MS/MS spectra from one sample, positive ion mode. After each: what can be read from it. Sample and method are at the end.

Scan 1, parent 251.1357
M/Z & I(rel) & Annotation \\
251.136 & 999 & precursor \\
104.107 & 425 & C5H14NO+ \\
138.053 & 408 & C5H9NNaO2+ \\
86.096 & 373 & C5H12N+ \\
154.084 & 291 & C6H13NNaO2+ loss of C5H7NO \\
70.065 & 147 & C4H8N+ \\
72.081 & 146 & C4H10N+ \\
84.081 & 88 & C5H10N+ \\
132.102 & 82 & C6H14NO2+ \\
136.075 & 44 & C8H10NO+ \\
110.071 & 43 &  \\
134.032 & 41 &  \\
137.060 & 40 & C8H9O2+ \\
232.928 & 40 &  \\
-> C11H20N2NaO3+; most likely C11H20N2O3 as [M+Na]+. No structure assigned. Likely class: Carboxylic acids and derivatives. (p = 0.90). tR 67 s.

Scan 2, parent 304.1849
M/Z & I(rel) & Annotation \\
86.096 & 999 & C5H12N+ \\
145.097 & 896 & C6H13N2O2+ \\
132.102 & 621 & C6H14NO2+ \\
173.092 & 558 & C7H13N2O3+ \\
159.113 & 320 & C7H15N2O2+ \\
74.060 & 274 & C3H8NO+ \\
107.049 & 236 & C7H7O+ \\
72.081 & 235 & C4H10N+ \\
100.076 & 211 & C5H10NO+ \\
189.123 & 151 & C8H17N2O3+ \\
116.070 & 146 & C5H10NO2+ \\
145.061 & 145 & C5H9N2O3+ \\
127.050 & 140 & C5H7N2O2+ \\
240.134 & 121 & C11H18N3O3+ loss of C2H8O2 \\
-> C13H26N3O5+; most likely C13H25N3O5 as [M+H]+. No structure assigned. Likely class: Polypeptides. (p = 0.96). tR 60 s.
Possible structures for C13H25N3O5 [M+H]+ (probability): Thr-Ala-Ile, CCC(C)C(NC(=O)C(C)NC(=O)C(N)C(C)O)C(=O)O: 0.26; Thr-Ala-Leu, CC(C)CC(NC(=O)C(C)NC(=O)C(N)C(C)O)C(=O)O: 0.09; something else: 0.65

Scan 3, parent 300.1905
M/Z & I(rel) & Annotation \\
70.065 & 999 & C4H8N+ \\
229.155 & 717 & C11H21N2O3+ loss of C3H5NO \\
141.102 & 437 & C7H13N2O+ \\
169.097 & 320 & C8H13N2O2+ \\
86.096 & 259 & C5H12N+ \\
116.070 & 209 & C5H10NO2+ \\
300.191 & 139 & precursor \\
230.158 & 90 &  \\
132.102 & 63 & C6H14NO2+ \\
72.081 & 54 & C4H10N+ \\
187.108 & 41 & C8H15N2O3+ \\
157.134 & 36 &  \\
201.123 & 34 &  \\
84.081 & 32 & C5H10N+ \\
-> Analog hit: diprotin A | CCC(C)C(N)C(=O)N1CCCC1C(=O)NC(C(=O)O)C(C)CC | [M+H]+ | delta -42.0470 | -C3H6. That gives C14H25N3O4 ([M+H]+). The link is tentative. tR 66 s.

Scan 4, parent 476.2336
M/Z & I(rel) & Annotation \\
86.096 & 999 & C5H12N+ \\
132.102 & 547 & C6H14NO2+ \\
173.092 & 475 & C7H13N2O3+ \\
201.087 & 399 & C8H13N2O4+ \\
72.081 & 395 & C4H10N+ \\
102.055 & 331 & C4H8NO2+ \\
145.061 & 291 & C5H9N2O3+ \\
101.071 & 289 & C4H9N2O+ \\
201.123 & 288 & C9H17N2O3+ \\
70.065 & 250 & C4H8N+ \\
84.044 & 242 & C4H6NO+ \\
159.076 & 228 & C6H11N2O3+ \\
74.060 & 205 & C3H8NO+ \\
216.098 & 201 & C8H14N3O4+ \\
-> C19H34N5O9+; most likely C19H33N5O9 as [M+H]+. No structure assigned. Likely class: Polypeptides. (p = 0.92). tR 66 s.

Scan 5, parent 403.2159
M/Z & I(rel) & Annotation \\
72.081 & 999 & C4H10N+ \\
86.096 & 905 & C5H12N+ \\
70.065 & 500 & C4H8N+ \\
203.102 & 404 & C8H15N2O4+ \\
189.123 & 301 & C8H17N2O3+ \\
215.102 & 283 & C9H15N2O4+ \\
173.092 & 259 & C7H13N2O3+ \\
110.071 & 213 & C5H8N3+ \\
201.086 & 172 & C8H13N2O4+ \\
129.102 & 167 & C6H13N2O+ \\
118.086 & 164 & C5H12NO2+ \\
143.118 & 162 & C7H15N2O+ \\
157.097 & 150 & C7H13N2O2+ \\
84.044 & 146 & C4H6NO+ \\
-> C17H31N4O7+; most likely C17H30N4O7 as [M+H]+. No structure assigned. (p = 0.97). tR 64 s.

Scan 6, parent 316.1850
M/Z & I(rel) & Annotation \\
70.065 & 999 & C4H8N+ \\
157.097 & 543 & C7H13N2O2+ \\
229.154 & 541 & C11H21N2O3+ loss of C3H5NO2 \\
86.096 & 498 & C5H12N+ \\
185.092 & 384 & C8H13N2O3+ \\
116.070 & 351 & C5H10NO2+ \\
149.060 & 345 & C9H9O2+ \\
316.186 & 195 & precursor \\
72.081 & 170 & C4H10N+ \\
132.102 & 143 & C6H14NO2+ \\
60.045 & 98 & C2H6NO+ \\
173.129 & 83 & C8H17N2O2+ \\
189.123 & 79 & C8H17N2O3+ \\
230.158 & 76 &  \\
-> C14H26N3O5+; most likely C14H25N3O5 as [M+H]+. No structure assigned. (p = 0.96). tR 64 s.
Possible structures for C14H25N3O5 [M+H]+ (probability): Ser-Pro-Leu, CC(C)CC(NC(=O)C1CCCN1C(=O)C(N)CO)C(=O)O: 0.12; Ser-Pro-Ile, CCC(C)C(NC(=O)C1CCCN1C(=O)C(N)CO)C(=O)O: 0.06; something else: 0.82

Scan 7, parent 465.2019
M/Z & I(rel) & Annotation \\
72.081 & 999 & C4H10N+ \\
247.075 & 833 &  \\
70.065 & 828 & C4H8N+ \\
219.080 & 809 &  \\
171.076 & 553 & C7H11N2O3+ \\
279.133 & 410 & C14H19N2O4+ \\
219.134 & 201 & C9H19N2O4+ \\
86.096 & 190 & C5H12N+ \\
136.076 & 170 & C8H10NO+ \\
104.053 & 155 & C4H10NS+ \\
56.050 & 149 & C3H6N+ \\
110.071 & 87 & C5H8N3+ \\
116.071 & 80 & C5H10NO2+ \\
201.123 & 79 & C9H17N2O3+ \\
-> C18H33N4O8S+; most likely C18H32N4O8S as [M+H]+. No structure assigned. (p = 0.96). tR 68 s.
Possible structures for C18H32N4O8S [M+H]+ (probability): CSCCC(NC(=O)C(N)CC(=O)O)C(=O)NC(C(=O)NC(C(=O)O)C(C)O)C(C)C (in silico): 0.15; something else: 0.85

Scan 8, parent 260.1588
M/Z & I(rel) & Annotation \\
86.096 & 999 & C5H12N+ \\
132.102 & 783 & C6H14NO2+ \\
189.123 & 315 & C8H17N2O3+ loss of C3H5NO \\
84.044 & 174 & C4H6NO+ \\
129.066 & 174 &  \\
143.118 & 172 & C7H15N2O+ \\
160.108 & 133 &  \\
200.128 & 122 &  \\
101.071 & 122 &  \\
130.050 & 88 & C5H8NO3+ \\
198.112 & 81 &  \\
72.081 & 72 & C4H10N+ \\
244.118 & 69 &  \\
154.122 & 37 &  \\
-> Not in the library, but it fragments like Gly-Ile (CCC(C)C(NC(=O)CN)C(=O)O) offset by +71.0371 = +C3H5NO. Formula C11H21N3O4, [M+H]+. Treat the relationship as a lead only. tR 62 s.

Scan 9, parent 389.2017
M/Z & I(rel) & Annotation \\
86.096 & 999 & C5H12N+ \\
72.081 & 801 & C4H10N+ \\
132.102 & 790 & C6H14NO2+ \\
84.044 & 393 & C4H6NO+ \\
102.055 & 250 & C4H8NO2+ \\
129.066 & 242 & C5H9N2O2+ \\
187.071 & 235 & C7H11N2O4+ \\
212.102 & 189 & C9H14N3O3+ \\
195.076 & 171 & C9H11N2O3+ \\
258.108 & 165 & C10H16N3O5+ \\
203.139 & 154 & C9H19N2O3+ \\
241.081 & 148 & C10H13N2O5+ \\
143.118 & 136 & C7H15N2O+ \\
243.133 & 133 & C11H19N2O4+ \\
-> C16H29N4O7+; most likely C16H28N4O7 as [M+H]+. No structure assigned. (p = 0.98). tR 68 s.

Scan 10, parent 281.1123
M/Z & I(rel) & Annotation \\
120.081 & 999 & C8H10N+ phenylalanine immonium \\
166.086 & 766 & C9H12NO2+ (*NC(Cc1ccccc1)C(=O)O) \\
88.039 & 280 & C3H6NO2+ \\
200.070 & 258 & C12H10NO2+ loss of CH7NO3 \\
175.086 & 227 & C10H11N2O+ \\
235.108 & 212 & C12H15N2O3+ loss of CH2O2 \\
246.076 & 133 & C13H12NO4+ loss of H2O + NH3 \\
221.092 & 116 & C11H13N2O3+ (*C(N)C(=O)NC(Cc1ccccc1)C(=O)O) \\
121.084 & 103 &  \\
167.090 & 87 &  \\
91.054 & 54 & C7H7+ benzyl/tropylium \\
281.113 & 52 & precursor \\
217.097 & 48 & C12H13N2O2+ loss of CH2O2 + H2O \\
87.055 & 42 &  \\
-> C13H16N2O5, seen as [M+H]+. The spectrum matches Asp-Phe, NC(CC(=O)O)C(=O)NC(Cc1ccccc1)C(=O)O (MSI level 2). Belongs to Carboxylic acids and derivatives. tR 62 s.

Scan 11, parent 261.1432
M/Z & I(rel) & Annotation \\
86.096 & 999 & C5H12N+ \\
132.102 & 785 & C6H14NO2+ \\
189.123 & 276 &  \\
84.044 & 197 & C4H6NO+ \\
143.118 & 159 &  \\
129.066 & 144 &  \\
101.071 & 103 &  \\
130.050 & 84 & C5H8NO3+ \\
198.112 & 80 & C10H16NO3+ loss of CH5NO2 \\
244.117 & 72 & C11H18NO5+ loss of NH3 \\
87.100 & 68 &  \\
72.081 & 52 &  \\
133.105 & 49 &  \\
261.145 & 46 & precursor \\
-> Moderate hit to gamma-Glutamylleucine, CC(C)CC(NC(=O)CCC(N)C(=O)O)C(=O)O; C11H20N2O5 as [M+H]+. The formula is firmer than the structure. Class: Organic acids and derivatives > Carboxylic acids and derivatives. tR 61 s.

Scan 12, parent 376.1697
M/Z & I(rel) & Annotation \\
86.096 & 999 & C5H12N+ \\
217.082 & 677 & C8H13N2O5+ \\
132.102 & 618 & C6H14NO2+ \\
181.061 & 456 & C8H9N2O3+ \\
245.076 & 398 & C9H13N2O6+ \\
102.055 & 380 & C4H8NO2+ \\
84.044 & 330 & C4H6NO+ \\
199.071 & 299 & C8H11N2O4+ \\
88.039 & 220 & C3H6NO2+ \\
72.081 & 172 & C4H10N+ \\
216.097 & 134 & C8H14N3O4+ \\
244.092 & 123 & C9H14N3O5+ \\
70.065 & 119 & C4H8N+ \\
201.123 & 116 & C9H17N2O3+ \\
-> C15H26N3O8+; most likely C15H25N3O8 as [M+H]+. No structure assigned. Likely class: Polypeptides. (p = 0.96). tR 61 s.
Possible structures for C15H25N3O8 [M+H]+ (probability): Asp-Glu-Leu, CC(C)CC(NC(=O)C(CCC(=O)O)NC(=O)C(N)CC(=O)O)C(=O)O: 0.10; Asp-Glu-Ile, CCC(C)C(NC(=O)C(CCC(=O)O)NC(=O)C(N)CC(=O)O)C(=O)O: 0.07; Glu-Asp-Ile, CCC(C)C(NC(=O)C(CC(=O)O)NC(=O)C(N)CCC(=O)O)C(=O)O: 0.04; something else: 0.79

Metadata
Source: Mus musculus
Mass spectrometer: Q Exactive
Preparation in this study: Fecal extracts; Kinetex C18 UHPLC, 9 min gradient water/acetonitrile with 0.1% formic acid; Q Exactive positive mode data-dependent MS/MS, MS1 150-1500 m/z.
Method: C18 UHPLC, Q Exactive, positive mode
Strain: C57BL/6N
Material: feces
Title: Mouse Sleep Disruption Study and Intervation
Tags: Sleep Disruption
